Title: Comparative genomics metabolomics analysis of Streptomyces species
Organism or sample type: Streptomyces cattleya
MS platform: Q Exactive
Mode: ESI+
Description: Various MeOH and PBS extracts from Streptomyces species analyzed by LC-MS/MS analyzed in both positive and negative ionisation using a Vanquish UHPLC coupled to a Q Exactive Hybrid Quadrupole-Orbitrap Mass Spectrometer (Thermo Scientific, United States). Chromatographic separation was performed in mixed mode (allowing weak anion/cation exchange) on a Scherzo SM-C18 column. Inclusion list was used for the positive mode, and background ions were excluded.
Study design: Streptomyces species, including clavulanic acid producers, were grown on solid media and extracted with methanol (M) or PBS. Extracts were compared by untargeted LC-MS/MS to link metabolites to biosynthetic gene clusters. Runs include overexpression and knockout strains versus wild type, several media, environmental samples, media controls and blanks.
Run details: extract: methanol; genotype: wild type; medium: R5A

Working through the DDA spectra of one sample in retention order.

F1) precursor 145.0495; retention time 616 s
71.050   27 C4H7O+ (loss of C2H2O3)
81.034   13 C5H5O+ (loss of CH2O2 + H2O)
85.029   15 C4H5O2+ (loss of C2H4O2)
87.008   4 C3H3O3+ (loss of C3H6O)
91.055   7
97.029   6 C5H5O2+ (loss of CH4O2)
99.044   100 C5H7O2+ (loss of CH2O2)
103.956   3
105.070   15
115.054   9
117.070   26
121.966   46
127.039   25 C6H7O3+ (loss of H2O)
130.078   12
143.086   3
145.050   26 C6H9O4+ precursor
Interpretation: Composition C6H9O4+; not identified further.

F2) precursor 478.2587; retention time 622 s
79.055   7 C6H7+
81.070   6 C6H9+
91.055   20 C7H7+
93.070   10 C7H9+
95.050   15 C6H7O+
95.086   8 C7H11+
103.055   7 C8H7+
105.070   12 C8H9+
107.050   8 C7H7O+
107.086   4 C8H11+
117.070   5 C9H9+
119.050   5 C8H7O+
119.086   7 C9H11+
121.065   5 C8H9O+
121.101   8 C9H13+
123.081   100 C8H11O+
131.086   13 C10H11+
133.101   9 C10H13+
143.086   5 C11H11+
145.101   12 C11H13+
147.044   10 C9H7O2+
147.117   5 C11H15+
151.075   5 C9H11O2+
155.085   4 C12H11+
157.101   4 C12H13+
161.096   5 C11H13O+
168.102   10 C9H14NO2+
173.096   6 C12H13O+
185.096   4 C13H13O+
265.159   4 C19H21O+
275.143   6 C20H19O+
293.154   11 C20H21O2+ (loss of C9H15NO3)
310.180   4 C20H24NO2+ (loss of C9H12O3)
311.164   15 C20H23O3+ (loss of C9H13NO2)
328.190   7 C20H26NO3+ (loss of C9H10O2)
478.258   6 C29H36NO5+ precursor
Interpretation: Best formula C29H35NO5 as [M+H]+; not identified further.

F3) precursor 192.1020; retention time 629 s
86.991   8
88.040   16 C3H6NO2+ (loss of C8H8)
91.055   6 C7H7+ (loss of C4H7NO2)
100.022   27
103.055   4
105.001   12
105.070   18 C8H9+ (loss of C3H5NO2)
117.057   3
118.065   11 C8H8N+ (loss of C3H6O2)
119.049   23 C8H7O+ (loss of C3H7NO)
119.073   13 C8H9N+•
120.081   14 C8H10N+ (loss of C3H4O2)
128.019   4
129.070   6 C10H9+ (loss of CH5NO2)
146.027   67
146.060   7 C9H8NO+ (loss of C2H6O)
146.096   100 C10H12N+ (loss of CH2O2)
164.107   4
192.102   26 C11H14NO2+ precursor
Interpretation: Composition C11H14NO2+; not identified further.

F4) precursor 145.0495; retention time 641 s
71.050   28 C4H7O+ (loss of C2H2O3)
81.034   13 C5H5O+ (loss of CH2O2 + H2O)
85.029   10 C4H5O2+ (loss of C2H4O2)
87.008   5 C3H3O3+ (loss of C3H6O)
97.029   6 C5H5O2+ (loss of CH4O2)
99.045   100 C5H7O2+ (loss of CH2O2)
103.956   4
105.070   3
117.070   6
121.966   64
127.039   26 C6H7O3+ (loss of H2O)
145.050   27 C6H9O4+ precursor
Interpretation: Composition C6H9O4+; not identified further.

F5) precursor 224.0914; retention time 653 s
103.054   4 C8H7+ (loss of C3H7NO4)
105.070   11 C8H9+ (loss of C3H5NO4)
117.058   3
120.045   46 C7H6NO+ (loss of C4H8O3)
124.040   7 C6H6NO2+ (loss of C5H8O2)
132.081   90 C9H10N+ (loss of C2H4O4)
138.055   5 C7H8NO2+ (loss of C4H6O2)
146.024   65
155.975   5
164.034   7 C8H6NO3+ (loss of C3H8O)
178.032   7
178.050   5 C9H8NO3+ (loss of C2H6O)
178.086   100 C10H12NO2+ (loss of CH2O2)
188.034   11
206.045   38
224.091   10 C11H14NO4+ precursor
Interpretation: Tentative composition C11H14NO4+. This ion alone may not settle the call.

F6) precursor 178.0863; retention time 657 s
76.022   4
79.055   5 C6H7+ (loss of C4H5NO2)
81.070   8 C6H9+ (loss of C4H3NO2)
86.060   4
88.022   3
91.055   21 C7H7+ (loss of C3H5NO2)
93.070   8 C7H9+ (loss of C3H3NO2)
105.070   28 C8H9+ (loss of C2H3NO2)
107.085   4
114.091   4
115.054   4 C9H7+ (loss of CH5NO2)
117.058   9
119.049   21 C8H7O+ (loss of C2H5NO)
119.073   3
122.027   8
122.060   3
122.105   4
130.066   6 C9H8N+ (loss of CH4O2)
132.045   5 C8H6NO+ (loss of C2H6O)
132.081   100 C9H10N+ (loss of CH2O2)
133.101   8
134.096   3
136.075   3
150.026   4
150.055   3
150.091   5 C9H12NO+ (loss of CO)
160.076   18 C10H10NO+ (loss of H2O)
161.096   4
178.086   32 C10H12NO2+ precursor
Interpretation: Composition C10H12NO2+; not identified further.

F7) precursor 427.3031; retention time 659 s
70.066   16 C4H8N+
72.081   14 C4H10N+
81.070   5 C6H9+
82.066   8 C5H8N+
84.045   6 C4H6NO+
84.082   8 C5H10N+
86.097   100 C5H12N+
91.055   4
95.086   3
98.084   4
99.092   34 C5H11N2+
100.076   9 C5H10NO+
105.070   5 C8H9+
109.101   3
116.071   12 C5H10NO2+
120.081   8 C8H10N+
124.087   4
128.107   7 C7H14NO+
130.050   4 C5H8NO3+
135.117   3
136.062   6 C5H6N5+
141.113   7 C6H13N4+
142.098   6 C6H12N3O+
162.041   4 C6H4N5O+
188.144   4
195.149   4
234.149   5 C14H20NO2+ (loss of C6H19N5O2)
266.131   3
324.326   10
367.271   10 C19H35N4O3+ (loss of CH4N2O)
409.291   36
427.304   30 C20H39N6O4+ precursor
Interpretation: [M+H]+ of C20H38N6O4: leupeptin, CC(=O)NC(CC(C)C)C(=O)NC(CC(C)C)C(=O)NC(C=O)CCCNC(=N)N, or an isomer much like it.

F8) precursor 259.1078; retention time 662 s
70.066   5 C4H8N+ (loss of C10H7NO3)
72.081   5 C4H10N+ (loss of C10H5NO3)
79.055   14 C6H7+ (loss of C8H8N2O3)
81.070   6 C6H9+ (loss of C8H6N2O3)
83.050   4 C5H7O+ (loss of C9H8N2O2)
84.045   10 C4H6NO+ (loss of C10H9NO2)
84.081   6 C5H10N+ (loss of C9H5NO3)
86.097   11
91.055   7
93.045   4 C5H5N2+ (loss of C9H10O3)
93.070   7 C7H9+ (loss of C7H6N2O3)
95.086   5 C7H11+ (loss of C7H4N2O3)
103.055   59 C8H7+ (loss of C6H8N2O3)
105.070   6 C8H9+ (loss of C6H6N2O3)
107.050   29 C7H7O+ (loss of C7H8N2O2)
107.086   4 C8H11+ (loss of C6H4N2O3)
109.102   4
111.056   48 C5H7N2O+ (loss of C9H8O2)
117.070   4 C9H9+ (loss of C5H6N2O3)
119.086   4 C9H11+ (loss of C5H4N2O3)
120.081   10 C8H10N+ (loss of C6H5NO3)
121.065   3 C8H9O+ (loss of C6H6N2O2)
121.101   5
125.071   4 C6H9N2O+ (loss of C8H6O2)
125.096   5
130.050   5 C5H8NO3+ (loss of C9H7N)
131.049   35 C9H7O+ (loss of C5H8N2O2)
145.101   5 C11H13+ (loss of C3H2N2O3)
149.060   4 C9H9O2+ (loss of C5H6N2O)
149.132   8
153.066   4 C7H9N2O2+ (loss of C7H6O)
159.117   4 C12H15+ (loss of C2N2O3)
185.071   4 C11H9N2O+ (loss of C3H6O2)
213.068   7
217.122   12
259.108   100 C14H15N2O3+ precursor
Interpretation: C14H15N2O3+; most likely C14H14N2O3 as [M+H]+. No structure assigned.

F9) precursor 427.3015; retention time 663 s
70.066   18 C4H8N+
72.081   17 C4H10N+
81.070   6 C6H9+
82.066   10 C5H8N+
83.086   3
84.045   7 C4H6NO+
84.081   8 C5H10N+
86.097   100 C5H12N+
91.055   4 C7H7+
93.070   3
95.086   4 C7H11+
97.065   3
98.084   5
99.092   40 C5H11N2+
100.076   9 C5H10NO+
105.070   4
107.050   4
116.071   10 C5H10NO2+
120.081   6 C8H10N+
125.015   5
128.107   9 C7H14NO+
130.050   4
136.062   5 C5H6N5+
141.113   9 C6H13N4+
142.098   6 C6H12N3O+
162.041   4
170.117   4
195.149   3
212.175   4 C11H22N3O+
234.149   7 C14H20NO2+ (loss of C6H19N5O2)
252.134   4
266.128   5
324.326   5
367.269   10
409.291   38
427.306   32 C20H39N6O4+ precursor
Interpretation: [M+H]+ of C20H38N6O4: leupeptin, CC(=O)NC(CC(C)C)C(=O)NC(CC(C)C)C(=O)NC(C=O)CCCNC(=N)N, or an isomer much like it.

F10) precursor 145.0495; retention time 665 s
71.050   28 C4H7O+ (loss of C2H2O3)
81.015   3
81.034   12 C5H5O+ (loss of CH2O2 + H2O)
85.029   11 C4H5O2+ (loss of C2H4O2)
87.008   5 C3H3O3+ (loss of C3H6O)
97.029   5 C5H5O2+ (loss of CH4O2)
99.045   100 C5H7O2+ (loss of CH2O2)
103.956   5
117.070   4
118.065   4
121.966   75
127.039   26 C6H7O3+ (loss of H2O)
145.049   32 C6H9O4+ precursor
Interpretation: Composition C6H9O4+; not identified further.

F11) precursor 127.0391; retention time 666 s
81.034   47 C5H5O+ (loss of CH2O2)
85.051   11
99.044   3
109.029   100 C6H5O2+ (loss of H2O)
127.039   46 C6H7O3+ precursor
Interpretation: Composition C6H7O3+; not identified further.

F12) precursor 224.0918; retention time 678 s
103.055   3
105.070   11 C8H9+ (loss of C3H5NO4)
113.964   3
117.058   3
120.045   37 C7H6NO+ (loss of C4H8O3)
130.065   4 C9H8N+ (loss of C2H6O4)
131.049   3
132.081   85 C9H10N+ (loss of C2H4O4)
146.024   15
150.055   5 C8H8NO2+ (loss of C3H6O2)
150.092   3
155.975   10
177.957   5
178.032   16
178.050   5 C9H8NO3+ (loss of C2H6O)
178.086   100 C10H12NO2+ (loss of CH2O2)
196.035   5
200.972   5
205.991   4
206.045   15
224.090   14 C11H14NO4+ precursor
Interpretation: C11H14NO4+; most likely C11H13NO4 as [M+H]+. No structure assigned.
Chance of each structure for C11H13NO4 [M+H]+: 0.35 2-(carboxymethylamino)-3-phenylpropanoic acid, O=C(O)CNC(Cc1ccccc1)C(=O)O; 0.65 none of these

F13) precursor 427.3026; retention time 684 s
70.066   12 C4H8N+
72.081   13
81.070   5
82.066   7 C5H8N+
84.045   5
84.081   3 C5H10N+
86.097   100 C5H12N+
93.071   3
95.086   5
98.084   4
99.092   37 C5H11N2+
100.076   9 C5H10NO+
109.102   4
116.071   7
128.107   8 C7H14NO+
141.113   8 C6H13N4+
142.098   5 C6H12N3O+
212.176   4 C11H22N3O+
270.111   3
367.270   11
409.292   38 C20H37N6O3+ (loss of H2O)
427.306   30 C20H39N6O4+ precursor
Interpretation: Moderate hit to leupeptin, CC(=O)NC(CC(C)C)C(=O)NC(CC(C)C)C(=O)NC(C=O)CCCN=C(N)N; C20H38N6O4 as [M+H]+. The formula is firmer than the structure.

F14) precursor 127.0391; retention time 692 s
81.034   48 C5H5O+ (loss of CH2O2)
85.051   13
109.029   100 C6H5O2+ (loss of H2O)
127.039   43 C6H7O3+ precursor
Interpretation: Composition C6H7O3+; not identified further.

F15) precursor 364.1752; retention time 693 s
81.070   6 C6H9+
108.081   7 C7H10N+
126.055   7 C6H8NO2+
136.076   3
138.055   11 C7H8NO2+
152.034   17 C7H6NO3+
164.071   4 C9H10NO2+
170.045   100 C7H8NO4+ (loss of C12H18O2)
180.066   13 C9H10NO3+ (loss of C10H16O3)
204.066   12 C11H10NO3+ (loss of C8H16O3)
220.134   4 C13H18NO2+ (loss of C6H8O4)
222.076   27 C11H12NO4+ (loss of C8H14O2)
230.118   19 C14H16NO2+ (loss of C5H10O4)
248.128   76 C14H18NO3+ (loss of C5H8O3)
250.071   12 C12H12NO5+ (loss of C7H14O)
328.154   16 C19H22NO4+ (loss of 2 H2O)
346.165   3
Interpretation: C19H26NO6+; most likely C19H25NO6 as [M+H]+. No structure assigned.

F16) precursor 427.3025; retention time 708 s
70.066   15 C4H8N+
72.081   16
81.070   3
82.066   9 C5H8N+
84.045   4
84.081   5 C5H10N+
86.097   100 C5H12N+
95.086   5
97.065   4
98.084   4
99.092   44 C5H11N2+
100.076   11 C5H10NO+
105.070   4
107.086   4
116.071   6
120.081   8
128.107   8 C7H14NO+
141.114   7 C6H13N4+
142.098   5 C6H12N3O+
144.081   4
166.086   3
167.155   4 C10H19N2+
195.149   3 C11H19N2O+
253.152   5
295.122   5
367.270   14
409.292   40 C20H37N6O3+ (loss of H2O)
427.304   46 C20H39N6O4+ precursor
Interpretation: Tentative: leupeptin (C20H38N6O4, [M+H]+), N(C(C)=O)C(CC(C)C)C(=O)NC(CC(C)C)C(=O)NC(C=O)CCCN=C(N)N, or a close isomer.

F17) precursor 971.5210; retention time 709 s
71.050   26 C4H7O+
81.071   16 C6H9+
83.050   11 C5H7O+
85.029   65 C4H5O2+
93.071   11 C7H9+
95.013   13 C5H3O2+
95.086   38 C7H11+
105.070   11 C8H9+
107.086   24 C8H11+
109.102   30 C8H13+
119.086   16 C9H11+
121.101   22 C9H13+
123.117   13 C9H15+
129.055   21 C6H9O3+
133.101   17 C10H13+
135.117   17 C10H15+
141.018   56 C6H5O4+
147.117   14 C11H15+
149.133   15 C11H17+
159.117   13 C12H15+
161.133   17 C12H17+
173.133   13 C13H17+
175.148   13 C13H19+
177.164   15 C13H21+
187.148   11 C14H19+
189.164   19 C14H21+
201.164   19 C15H21+
203.180   26 C15H23+
217.195   11 C16H25+
229.195   14 C17H25+
243.211   11 C18H27+
365.320   11 C27H41+
405.351   26 C30H45+
423.362   100 C30H47O+
469.367   12 C31H49O3+
581.384   11 C36H53O6+
Interpretation: C49H79O19+; most likely C49H78O19 as [M+H]+. No structure assigned.

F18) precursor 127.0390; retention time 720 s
81.034   49 C5H5O+ (loss of CH2O2)
85.051   13
109.029   100 C6H5O2+ (loss of H2O)
127.039   43 C6H7O3+ precursor
Interpretation: Composition C6H7O3+; not identified further.
